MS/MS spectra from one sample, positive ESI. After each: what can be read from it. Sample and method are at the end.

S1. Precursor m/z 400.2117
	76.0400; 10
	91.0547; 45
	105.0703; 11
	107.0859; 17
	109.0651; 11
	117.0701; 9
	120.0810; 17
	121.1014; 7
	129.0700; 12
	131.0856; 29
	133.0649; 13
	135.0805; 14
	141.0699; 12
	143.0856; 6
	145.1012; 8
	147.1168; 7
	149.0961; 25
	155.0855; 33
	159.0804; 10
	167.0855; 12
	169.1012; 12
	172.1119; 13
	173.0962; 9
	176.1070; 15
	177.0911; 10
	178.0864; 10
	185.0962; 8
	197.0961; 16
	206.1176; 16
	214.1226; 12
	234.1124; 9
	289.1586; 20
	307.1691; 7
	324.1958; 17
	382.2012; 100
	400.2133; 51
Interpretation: The ion is C23H30NO5+. Observed at 9.5 min.
Peak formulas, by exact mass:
  76.0400 C2H6NO2+
  91.0547 C7H7+
  105.0703 C8H9+
  107.0859 C8H11+
  109.0651 C7H9O+
  117.0701 C9H9+
  121.1014 C9H13+
  129.0700 C10H9+
  131.0856 C10H11+
  133.0649 C9H9O+
  135.0805 C9H11O+
  141.0699 C11H9+
  143.0856 C11H11+
  145.1012 C11H13+
  147.1168 C11H15+
  149.0961 C10H13O+
  155.0855 C12H11+
  159.0804 C11H11O+
  167.0855 C13H11+
  169.1012 C13H13+
  172.1119 C12H14N+
  173.0962 C12H13O+
  176.1070 C11H14NO+
  177.0911 C11H13O2+
  178.0864 C10H12NO2+
  185.0962 C13H13O+
  197.0961 C14H13O+
  206.1176 C12H16NO2+
  214.1226 C14H16NO+
  234.1124 C13H16NO3+
  289.1586 C21H21O+
  307.1691 C21H23O2+
  324.1958 C21H26NO2+
  382.2012 C23H28NO4+
  400.2133 C23H30NO5+ (precursor)

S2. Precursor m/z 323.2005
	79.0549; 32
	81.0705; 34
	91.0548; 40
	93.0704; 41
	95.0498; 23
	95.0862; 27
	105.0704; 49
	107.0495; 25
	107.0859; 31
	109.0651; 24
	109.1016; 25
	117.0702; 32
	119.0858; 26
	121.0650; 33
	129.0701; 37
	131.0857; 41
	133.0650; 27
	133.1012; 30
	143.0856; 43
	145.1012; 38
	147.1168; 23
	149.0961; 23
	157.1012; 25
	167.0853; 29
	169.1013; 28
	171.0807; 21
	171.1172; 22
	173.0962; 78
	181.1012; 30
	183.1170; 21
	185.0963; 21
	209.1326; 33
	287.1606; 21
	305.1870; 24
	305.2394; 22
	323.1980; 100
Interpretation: Not annotated. Observed at 9.5 min.

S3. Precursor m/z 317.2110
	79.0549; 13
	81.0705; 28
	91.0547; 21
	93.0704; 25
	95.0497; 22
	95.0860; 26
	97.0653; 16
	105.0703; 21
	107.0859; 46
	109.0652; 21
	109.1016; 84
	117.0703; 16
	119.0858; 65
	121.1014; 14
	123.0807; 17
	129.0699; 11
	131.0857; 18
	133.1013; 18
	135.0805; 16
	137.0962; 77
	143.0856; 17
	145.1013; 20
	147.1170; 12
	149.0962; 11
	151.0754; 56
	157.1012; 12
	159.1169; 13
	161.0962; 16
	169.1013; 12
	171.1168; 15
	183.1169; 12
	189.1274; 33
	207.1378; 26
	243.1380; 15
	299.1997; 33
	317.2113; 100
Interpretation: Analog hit: FA 18:4+1O | CCC=CCC1C(=O)C=CC1CCCCCCCC(=O)O | [M+H-H2O]+ | delta +42.0106 | +C2H2O. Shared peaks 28, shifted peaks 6. That gives C20H29O3+. The link is tentative. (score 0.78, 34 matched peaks). Observed at 9.5 min.
Peak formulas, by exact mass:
  79.0549 C6H7+
  81.0705 C6H9+
  91.0547 C7H7+
  93.0704 C7H9+
  95.0497 C6H7O+
  95.0860 C7H11+
  105.0703 C8H9+
  107.0859 C8H11+
  109.0652 C7H9O+
  109.1016 C8H13+
  117.0703 C9H9+
  119.0858 C9H11+
  121.1014 C9H13+
  123.0807 C8H11O+
  129.0699 C10H9+
  131.0857 C10H11+
  133.1013 C10H13+
  135.0805 C9H11O+
  137.0962 C9H13O+
  143.0856 C11H11+
  145.1013 C11H13+
  147.1170 C11H15+
  149.0962 C10H13O+
  151.0754 C9H11O2+
  157.1012 C12H13+
  159.1169 C12H15+
  161.0962 C11H13O+
  171.1168 C13H15+
  189.1274 C13H17O+
  207.1378 C13H19O2+
  243.1380 C16H19O2+
  317.2113 C20H29O3+ (precursor)

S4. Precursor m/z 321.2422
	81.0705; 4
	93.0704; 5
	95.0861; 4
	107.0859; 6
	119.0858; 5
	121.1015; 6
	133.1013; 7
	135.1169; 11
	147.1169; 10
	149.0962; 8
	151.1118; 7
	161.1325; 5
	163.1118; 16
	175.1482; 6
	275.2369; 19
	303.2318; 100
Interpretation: Likely formula C20H32O3 ([M+H]+, ion C20H33O3+). Observed at 9.5 min.
Peak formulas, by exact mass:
  81.0705 C6H9+
  93.0704 C7H9+
  95.0861 C7H11+
  107.0859 C8H11+
  119.0858 C9H11+
  121.1015 C9H13+
  133.1013 C10H13+
  135.1169 C10H15+
  147.1169 C11H15+
  149.0962 C10H13O+
  151.1118 C10H15O+
  161.1325 C12H17+
  163.1118 C11H15O+
  175.1482 C13H19+
  275.2369 C19H31O+
  303.2318 C20H31O2+
Chance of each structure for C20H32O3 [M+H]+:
  12,15-Epoxy-13,14-dimethyloctadeca-12,14,16-trienoic acid, CC=Cc1oc(CCCCCCCCCCC(=O)O)c(C)c1C 41%
  6-Oxocativic acid, CC1=CC(=O)C2C(C)(C)CCCC2(C)C1CCC(C)CC(=O)O 6%
  other 53%

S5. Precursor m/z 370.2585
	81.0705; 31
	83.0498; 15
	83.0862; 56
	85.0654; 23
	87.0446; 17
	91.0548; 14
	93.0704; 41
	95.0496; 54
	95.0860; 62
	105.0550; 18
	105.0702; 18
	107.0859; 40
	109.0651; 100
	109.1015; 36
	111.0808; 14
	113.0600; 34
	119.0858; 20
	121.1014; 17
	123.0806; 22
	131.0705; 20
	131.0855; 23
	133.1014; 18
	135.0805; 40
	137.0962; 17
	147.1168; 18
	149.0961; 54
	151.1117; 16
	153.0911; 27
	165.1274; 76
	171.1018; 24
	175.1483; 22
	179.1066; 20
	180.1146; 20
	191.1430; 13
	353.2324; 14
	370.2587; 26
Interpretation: Likely formula C20H32O5 ([M+NH4]+, ion C20H36NO5+). Observed at 9.5 min.
Peak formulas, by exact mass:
  81.0705 C6H9+
  83.0498 C5H7O+
  83.0862 C6H11+
  85.0654 C5H9O+
  87.0446 C4H7O2+
  91.0548 C7H7+
  93.0704 C7H9+
  95.0496 C6H7O+
  95.0860 C7H11+
  105.0550 C4H9O3+
  105.0702 C8H9+
  107.0859 C8H11+
  109.0651 C7H9O+
  109.1015 C8H13+
  111.0808 C7H11O+
  113.0600 C6H9O2+
  119.0858 C9H11+
  121.1014 C9H13+
  123.0806 C8H11O+
  131.0705 C6H11O3+
  131.0855 C10H11+
  133.1014 C10H13+
  135.0805 C9H11O+
  137.0962 C9H13O+
  147.1168 C11H15+
  149.0961 C10H13O+
  151.1117 C10H15O+
  153.0911 C9H13O2+
  165.1274 C11H17O+
  171.1018 C9H15O3+
  175.1483 C13H19+
  179.1066 C11H15O2+
  180.1146 C11H16O2+•
  191.1430 C13H19O+
  353.2324 C20H33O5+
  370.2587 C20H36NO5+ (precursor)

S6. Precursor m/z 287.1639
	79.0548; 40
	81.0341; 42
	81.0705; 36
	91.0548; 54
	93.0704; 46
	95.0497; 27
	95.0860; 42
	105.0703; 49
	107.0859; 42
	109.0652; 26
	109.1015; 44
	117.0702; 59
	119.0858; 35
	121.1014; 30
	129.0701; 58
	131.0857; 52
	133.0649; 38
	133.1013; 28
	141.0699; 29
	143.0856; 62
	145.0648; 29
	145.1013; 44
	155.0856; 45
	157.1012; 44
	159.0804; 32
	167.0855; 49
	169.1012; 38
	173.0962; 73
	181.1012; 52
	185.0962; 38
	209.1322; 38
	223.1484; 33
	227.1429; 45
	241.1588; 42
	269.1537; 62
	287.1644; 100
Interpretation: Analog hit: prostaglandin J2 | CCCCCC(O)C=CC1=C(C=CCCCCC(=O)O)CCC1=O | [M+H-H2O]+ | delta -30.0470 | -C2H6. 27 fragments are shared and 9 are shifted. That gives C18H23O3+. The scaffold is a hypothesis. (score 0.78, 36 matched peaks) May be an in-source fragment of S2. Observed at 9.5 min.
Peak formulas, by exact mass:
  79.0548 C6H7+
  81.0705 C6H9+
  91.0548 C7H7+
  93.0704 C7H9+
  95.0497 C6H7O+
  95.0860 C7H11+
  105.0703 C8H9+
  109.1015 C8H13+
  117.0702 C9H9+
  119.0858 C9H11+
  129.0701 C10H9+
  131.0857 C10H11+
  133.0649 C9H9O+
  141.0699 C11H9+
  143.0856 C11H11+
  145.0648 C10H9O+
  145.1013 C11H13+
  155.0856 C12H11+
  157.1012 C12H13+
  159.0804 C11H11O+
  167.0855 C13H11+
  169.1012 C13H13+
  173.0962 C12H13O+
  185.0962 C13H13O+
  209.1322 C16H17+
  223.1484 C17H19+
  241.1588 C17H21O+
  269.1537 C18H21O2+
  287.1644 C18H23O3+ (precursor)

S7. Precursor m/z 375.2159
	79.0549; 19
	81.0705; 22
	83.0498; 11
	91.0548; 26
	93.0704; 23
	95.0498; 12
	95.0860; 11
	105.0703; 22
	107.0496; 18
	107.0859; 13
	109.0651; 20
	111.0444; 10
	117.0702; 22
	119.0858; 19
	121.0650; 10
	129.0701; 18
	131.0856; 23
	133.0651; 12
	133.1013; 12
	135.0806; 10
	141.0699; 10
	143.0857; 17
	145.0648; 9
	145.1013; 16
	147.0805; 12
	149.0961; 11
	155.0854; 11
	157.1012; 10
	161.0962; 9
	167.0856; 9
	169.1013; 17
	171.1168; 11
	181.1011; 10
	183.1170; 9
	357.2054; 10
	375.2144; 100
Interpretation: No confident match or formula. Observed at 9.6 min.

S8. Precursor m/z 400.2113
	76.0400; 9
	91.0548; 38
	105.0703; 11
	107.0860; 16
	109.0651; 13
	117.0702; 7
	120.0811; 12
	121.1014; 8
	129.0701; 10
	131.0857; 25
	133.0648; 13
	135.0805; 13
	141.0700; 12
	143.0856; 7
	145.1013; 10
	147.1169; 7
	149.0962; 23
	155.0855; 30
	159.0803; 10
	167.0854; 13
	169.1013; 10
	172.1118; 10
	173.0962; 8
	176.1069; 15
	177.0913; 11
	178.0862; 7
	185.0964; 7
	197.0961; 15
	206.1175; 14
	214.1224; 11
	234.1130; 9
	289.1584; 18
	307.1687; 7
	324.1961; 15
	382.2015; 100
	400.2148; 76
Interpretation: Unknown. Observed at 9.6 min.

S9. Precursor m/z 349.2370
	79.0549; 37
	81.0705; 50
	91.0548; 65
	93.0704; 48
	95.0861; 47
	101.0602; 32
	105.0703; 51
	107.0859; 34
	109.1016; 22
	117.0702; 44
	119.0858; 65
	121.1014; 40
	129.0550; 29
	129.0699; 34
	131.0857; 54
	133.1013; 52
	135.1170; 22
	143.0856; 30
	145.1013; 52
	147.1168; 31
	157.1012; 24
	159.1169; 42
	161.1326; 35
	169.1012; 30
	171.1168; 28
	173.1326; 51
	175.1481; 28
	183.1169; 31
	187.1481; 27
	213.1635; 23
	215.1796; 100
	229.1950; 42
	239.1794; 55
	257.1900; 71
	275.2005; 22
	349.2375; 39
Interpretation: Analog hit: Dihydrotestosterone | CC12CCC3C(CCC4CC(=O)CCC43C)C1CCC2O | [M+H]+ | delta +58.0055 | +C2H2O2. 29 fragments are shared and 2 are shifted. Formula C21H32O4, [M+H]+. Treat the relationship as a lead only. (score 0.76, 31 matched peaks). Observed at 9.6 min.
Peak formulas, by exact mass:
  79.0549 C6H7+
  81.0705 C6H9+
  91.0548 C7H7+
  93.0704 C7H9+
  95.0861 C7H11+
  105.0703 C8H9+
  107.0859 C8H11+
  109.1016 C8H13+
  117.0702 C9H9+
  119.0858 C9H11+
  121.1014 C9H13+
  129.0550 C6H9O3+
  129.0699 C10H9+
  131.0857 C10H11+
  133.1013 C10H13+
  135.1170 C10H15+
  143.0856 C11H11+
  145.1013 C11H13+
  147.1168 C11H15+
  157.1012 C12H13+
  159.1169 C12H15+
  161.1326 C12H17+
  171.1168 C13H15+
  173.1326 C13H17+
  175.1481 C13H19+
  187.1481 C14H19+
  213.1635 C16H21+
  215.1796 C16H23+
  229.1950 C17H25+
  349.2375 C21H33O4+ (precursor)

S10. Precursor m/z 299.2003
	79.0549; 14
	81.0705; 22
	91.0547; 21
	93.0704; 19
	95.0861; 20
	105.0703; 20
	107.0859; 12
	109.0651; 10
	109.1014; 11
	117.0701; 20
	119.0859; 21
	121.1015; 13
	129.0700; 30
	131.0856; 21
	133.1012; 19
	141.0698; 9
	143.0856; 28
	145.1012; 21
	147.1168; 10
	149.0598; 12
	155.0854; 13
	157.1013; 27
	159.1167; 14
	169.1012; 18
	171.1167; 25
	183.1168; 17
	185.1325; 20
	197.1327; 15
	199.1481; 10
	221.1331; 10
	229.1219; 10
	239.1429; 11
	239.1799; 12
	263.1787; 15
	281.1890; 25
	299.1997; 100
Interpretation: The ion is C20H27O2+. Observed at 9.6 min.
Peak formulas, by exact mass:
  79.0549 C6H7+
  81.0705 C6H9+
  91.0547 C7H7+
  93.0704 C7H9+
  95.0861 C7H11+
  105.0703 C8H9+
  107.0859 C8H11+
  109.0651 C7H9O+
  109.1014 C8H13+
  117.0701 C9H9+
  119.0859 C9H11+
  121.1015 C9H13+
  129.0700 C10H9+
  131.0856 C10H11+
  133.1012 C10H13+
  141.0698 C11H9+
  143.0856 C11H11+
  145.1012 C11H13+
  147.1168 C11H15+
  149.0598 C9H9O2+
  155.0854 C12H11+
  157.1013 C12H13+
  159.1167 C12H15+
  169.1012 C13H13+
  171.1167 C13H15+
  183.1168 C14H15+
  185.1325 C14H17+
  197.1327 C15H17+
  199.1481 C15H19+
  221.1331 C17H17+
  229.1219 C15H17O2+
  239.1429 C17H19O+
  239.1799 C18H23+
  263.1787 C20H23+
  299.1997 C20H27O2+ (precursor)

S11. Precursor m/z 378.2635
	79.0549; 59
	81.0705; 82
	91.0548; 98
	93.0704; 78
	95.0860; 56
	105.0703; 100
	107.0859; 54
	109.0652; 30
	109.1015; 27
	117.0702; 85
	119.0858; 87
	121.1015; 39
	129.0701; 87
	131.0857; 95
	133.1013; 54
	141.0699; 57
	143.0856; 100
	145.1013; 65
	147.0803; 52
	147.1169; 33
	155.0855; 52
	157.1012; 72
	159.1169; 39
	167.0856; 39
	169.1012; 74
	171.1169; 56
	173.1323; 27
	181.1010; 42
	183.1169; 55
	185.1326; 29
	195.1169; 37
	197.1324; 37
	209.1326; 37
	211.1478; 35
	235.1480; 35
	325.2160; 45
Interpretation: Likely formula C22H32O4 ([M+NH4]+, ion C22H36NO4+). Observed at 9.6 min.
Peak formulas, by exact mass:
  79.0549 C6H7+
  81.0705 C6H9+
  91.0548 C7H7+
  93.0704 C7H9+
  95.0860 C7H11+
  105.0703 C8H9+
  107.0859 C8H11+
  109.0652 C7H9O+
  109.1015 C8H13+
  117.0702 C9H9+
  119.0858 C9H11+
  121.1015 C9H13+
  129.0701 C10H9+
  131.0857 C10H11+
  133.1013 C10H13+
  141.0699 C11H9+
  143.0856 C11H11+
  145.1013 C11H13+
  147.0803 C10H11O+
  147.1169 C11H15+
  155.0855 C12H11+
  157.1012 C12H13+
  159.1169 C12H15+
  167.0856 C13H11+
  169.1012 C13H13+
  171.1169 C13H15+
  173.1323 C13H17+
  181.1010 C14H13+
  183.1169 C14H15+
  185.1326 C14H17+
  195.1169 C15H15+
  197.1324 C15H17+
  325.2160 C22H29O2+
Chance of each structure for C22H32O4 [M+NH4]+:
  Iloprost, CC#CCC(C)C(O)C=CC1C(O)CC2CC(=CCCCC(=O)O)CC21 47%
  other 53%

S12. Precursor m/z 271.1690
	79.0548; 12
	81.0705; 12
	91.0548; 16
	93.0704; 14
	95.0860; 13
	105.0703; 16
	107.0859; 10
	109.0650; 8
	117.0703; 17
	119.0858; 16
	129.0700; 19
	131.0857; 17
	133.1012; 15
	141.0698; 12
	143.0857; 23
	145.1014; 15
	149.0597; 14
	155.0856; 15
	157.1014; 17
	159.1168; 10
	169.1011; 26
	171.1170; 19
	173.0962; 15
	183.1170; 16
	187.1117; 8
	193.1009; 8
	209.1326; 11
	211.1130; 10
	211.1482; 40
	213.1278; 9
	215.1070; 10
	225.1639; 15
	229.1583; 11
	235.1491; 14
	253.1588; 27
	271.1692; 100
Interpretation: The ion is C18H23O2+. Observed at 9.6 min.
Peak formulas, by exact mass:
  79.0548 C6H7+
  81.0705 C6H9+
  91.0548 C7H7+
  93.0704 C7H9+
  95.0860 C7H11+
  105.0703 C8H9+
  107.0859 C8H11+
  109.0650 C7H9O+
  117.0703 C9H9+
  119.0858 C9H11+
  129.0700 C10H9+
  131.0857 C10H11+
  133.1012 C10H13+
  141.0698 C11H9+
  143.0857 C11H11+
  145.1014 C11H13+
  149.0597 C9H9O2+
  155.0856 C12H11+
  157.1014 C12H13+
  159.1168 C12H15+
  169.1011 C13H13+
  171.1170 C13H15+
  173.0962 C12H13O+
  183.1170 C14H15+
  187.1117 C13H15O+
  193.1009 C15H13+
  209.1326 C16H17+
  211.1130 C15H15O+
  211.1482 C16H19+
  213.1278 C15H17O+
  215.1070 C14H15O2+
  225.1639 C17H21+
  229.1583 C16H21O+
  235.1491 C18H19+
  253.1588 C18H21O+
  271.1692 C18H23O2+ (precursor)

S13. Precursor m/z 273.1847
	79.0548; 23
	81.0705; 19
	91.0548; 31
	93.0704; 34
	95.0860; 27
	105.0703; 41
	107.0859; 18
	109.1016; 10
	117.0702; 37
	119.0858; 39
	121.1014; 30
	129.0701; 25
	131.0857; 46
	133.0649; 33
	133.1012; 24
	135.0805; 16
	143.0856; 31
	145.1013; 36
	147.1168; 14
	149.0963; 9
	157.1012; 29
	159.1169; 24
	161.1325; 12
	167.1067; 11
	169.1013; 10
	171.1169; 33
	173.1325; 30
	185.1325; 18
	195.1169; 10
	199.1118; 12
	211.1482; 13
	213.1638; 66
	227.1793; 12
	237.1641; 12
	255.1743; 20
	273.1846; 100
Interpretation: The ion is C18H25O2+. Observed at 9.6 min.
Peak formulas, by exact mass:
  79.0548 C6H7+
  81.0705 C6H9+
  91.0548 C7H7+
  93.0704 C7H9+
  95.0860 C7H11+
  105.0703 C8H9+
  107.0859 C8H11+
  109.1016 C8H13+
  117.0702 C9H9+
  119.0858 C9H11+
  121.1014 C9H13+
  129.0701 C10H9+
  131.0857 C10H11+
  133.0649 C9H9O+
  133.1012 C10H13+
  135.0805 C9H11O+
  143.0856 C11H11+
  145.1013 C11H13+
  147.1168 C11H15+
  149.0963 C10H13O+
  157.1012 C12H13+
  159.1169 C12H15+
  161.1325 C12H17+
  167.1067 C10H15O2+
  169.1013 C13H13+
  171.1169 C13H15+
  173.1325 C13H17+
  185.1325 C14H17+
  195.1169 C15H15+
  199.1118 C14H15O+
  211.1482 C16H19+
  213.1638 C16H21+
  227.1793 C17H23+
  237.1641 C18H21+
  255.1743 C18H23O+
  273.1846 C18H25O2+ (precursor)

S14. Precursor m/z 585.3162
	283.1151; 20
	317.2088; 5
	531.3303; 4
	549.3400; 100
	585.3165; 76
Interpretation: Unknown. Observed at 9.7 min.

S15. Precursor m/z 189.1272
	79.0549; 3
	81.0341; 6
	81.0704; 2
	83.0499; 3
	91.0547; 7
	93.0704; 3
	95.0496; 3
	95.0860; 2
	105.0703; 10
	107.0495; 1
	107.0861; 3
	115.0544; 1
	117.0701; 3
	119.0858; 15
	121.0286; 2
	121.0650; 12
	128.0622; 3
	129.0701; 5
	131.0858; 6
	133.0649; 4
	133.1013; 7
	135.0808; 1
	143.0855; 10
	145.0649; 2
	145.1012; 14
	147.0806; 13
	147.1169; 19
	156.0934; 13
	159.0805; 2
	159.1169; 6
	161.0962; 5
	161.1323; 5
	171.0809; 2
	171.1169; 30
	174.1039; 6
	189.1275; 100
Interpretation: The ion is C13H17O+. Observed at 9.7 min.
Peak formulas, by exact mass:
  79.0549 C6H7+
  81.0341 C5H5O+
  81.0704 C6H9+
  83.0499 C5H7O+
  91.0547 C7H7+
  93.0704 C7H9+
  95.0496 C6H7O+
  95.0860 C7H11+
  105.0703 C8H9+
  107.0495 C7H7O+
  107.0861 C8H11+
  115.0544 C9H7+
  117.0701 C9H9+
  119.0858 C9H11+
  121.0650 C8H9O+
  128.0622 C10H8+•
  129.0701 C10H9+
  131.0858 C10H11+
  133.0649 C9H9O+
  133.1013 C10H13+
  135.0808 C9H11O+
  143.0855 C11H11+
  145.0649 C10H9O+
  145.1012 C11H13+
  147.0806 C10H11O+
  147.1169 C11H15+
  156.0934 C12H12+•
  159.0805 C11H11O+
  159.1169 C12H15+
  161.0962 C11H13O+
  161.1323 C12H17+
  171.1169 C13H15+
  174.1039 C12H14O+•
  189.1275 C13H17O+ (precursor)

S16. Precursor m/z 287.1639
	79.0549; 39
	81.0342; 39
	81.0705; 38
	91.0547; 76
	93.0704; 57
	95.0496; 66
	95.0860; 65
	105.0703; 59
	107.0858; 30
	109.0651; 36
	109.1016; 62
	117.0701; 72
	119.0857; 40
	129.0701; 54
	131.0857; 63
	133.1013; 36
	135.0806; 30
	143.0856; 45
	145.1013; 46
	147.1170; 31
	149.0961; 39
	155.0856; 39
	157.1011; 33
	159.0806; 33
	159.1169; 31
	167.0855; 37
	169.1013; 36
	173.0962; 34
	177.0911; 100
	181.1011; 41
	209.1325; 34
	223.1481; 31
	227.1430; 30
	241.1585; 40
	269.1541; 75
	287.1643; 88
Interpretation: The ion is C18H23O3+. Observed at 9.7 min.
Peak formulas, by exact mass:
  79.0549 C6H7+
  81.0342 C5H5O+
  81.0705 C6H9+
  91.0547 C7H7+
  93.0704 C7H9+
  95.0496 C6H7O+
  95.0860 C7H11+
  105.0703 C8H9+
  107.0858 C8H11+
  109.0651 C7H9O+
  109.1016 C8H13+
  117.0701 C9H9+
  119.0857 C9H11+
  129.0701 C10H9+
  131.0857 C10H11+
  133.1013 C10H13+
  135.0806 C9H11O+
  143.0856 C11H11+
  145.1013 C11H13+
  147.1170 C11H15+
  149.0961 C10H13O+
  155.0856 C12H11+
  157.1011 C12H13+
  159.0806 C11H11O+
  159.1169 C12H15+
  167.0855 C13H11+
  169.1013 C13H13+
  173.0962 C12H13O+
  177.0911 C11H13O2+
  181.1011 C14H13+
  209.1325 C16H17+
  223.1481 C17H19+
  227.1430 C16H19O+
  241.1585 C17H21O+
  269.1541 C18H21O2+
  287.1643 C18H23O3+ (precursor)

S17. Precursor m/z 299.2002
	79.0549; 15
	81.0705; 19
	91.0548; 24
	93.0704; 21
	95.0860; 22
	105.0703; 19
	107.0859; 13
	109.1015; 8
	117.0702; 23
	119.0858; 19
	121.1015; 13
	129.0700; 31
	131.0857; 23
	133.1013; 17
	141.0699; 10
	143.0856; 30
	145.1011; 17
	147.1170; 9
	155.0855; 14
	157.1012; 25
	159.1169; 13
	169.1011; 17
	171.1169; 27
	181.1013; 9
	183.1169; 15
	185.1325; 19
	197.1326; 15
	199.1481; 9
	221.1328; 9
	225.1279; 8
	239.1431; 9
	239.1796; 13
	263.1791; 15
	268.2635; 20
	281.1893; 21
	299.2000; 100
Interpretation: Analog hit: FA 20:5;O | [M+H-H2O]+ | delta -2.0157 | -H2. 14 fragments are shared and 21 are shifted. That gives C20H27O2+. Treat the relationship as a lead only. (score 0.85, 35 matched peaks). Observed at 9.7 min.
Peak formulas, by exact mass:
  79.0549 C6H7+
  81.0705 C6H9+
  91.0548 C7H7+
  93.0704 C7H9+
  95.0860 C7H11+
  105.0703 C8H9+
  107.0859 C8H11+
  109.1015 C8H13+
  117.0702 C9H9+
  119.0858 C9H11+
  121.1015 C9H13+
  129.0700 C10H9+
  131.0857 C10H11+
  133.1013 C10H13+
  141.0699 C11H9+
  143.0856 C11H11+
  145.1011 C11H13+
  147.1170 C11H15+
  155.0855 C12H11+
  157.1012 C12H13+
  159.1169 C12H15+
  169.1011 C13H13+
  171.1169 C13H15+
  181.1013 C14H13+
  183.1169 C14H15+
  185.1325 C14H17+
  197.1326 C15H17+
  199.1481 C15H19+
  239.1796 C18H23+
  263.1791 C20H23+
  281.1893 C20H25O+
  299.2000 C20H27O2+ (precursor)

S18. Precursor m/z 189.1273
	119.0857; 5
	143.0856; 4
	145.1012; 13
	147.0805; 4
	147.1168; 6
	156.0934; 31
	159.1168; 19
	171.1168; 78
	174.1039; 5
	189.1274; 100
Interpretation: The ion is C13H17O+. Observed at 9.8 min.
Peak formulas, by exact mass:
  119.0857 C9H11+
  143.0856 C11H11+
  145.1012 C11H13+
  147.0805 C10H11O+
  147.1168 C11H15+
  156.0934 C12H12+•
  159.1168 C12H15+
  171.1168 C13H15+
  189.1274 C13H17O+ (precursor)

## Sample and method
Species named by the depositors: Lingulodinium
Mass spectrometer: Q Exactive
Preparation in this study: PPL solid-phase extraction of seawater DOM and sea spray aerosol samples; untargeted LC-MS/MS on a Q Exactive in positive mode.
Setting: coastal pier, red tide bloom
Material: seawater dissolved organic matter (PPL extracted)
Method: positive mode
Dataset: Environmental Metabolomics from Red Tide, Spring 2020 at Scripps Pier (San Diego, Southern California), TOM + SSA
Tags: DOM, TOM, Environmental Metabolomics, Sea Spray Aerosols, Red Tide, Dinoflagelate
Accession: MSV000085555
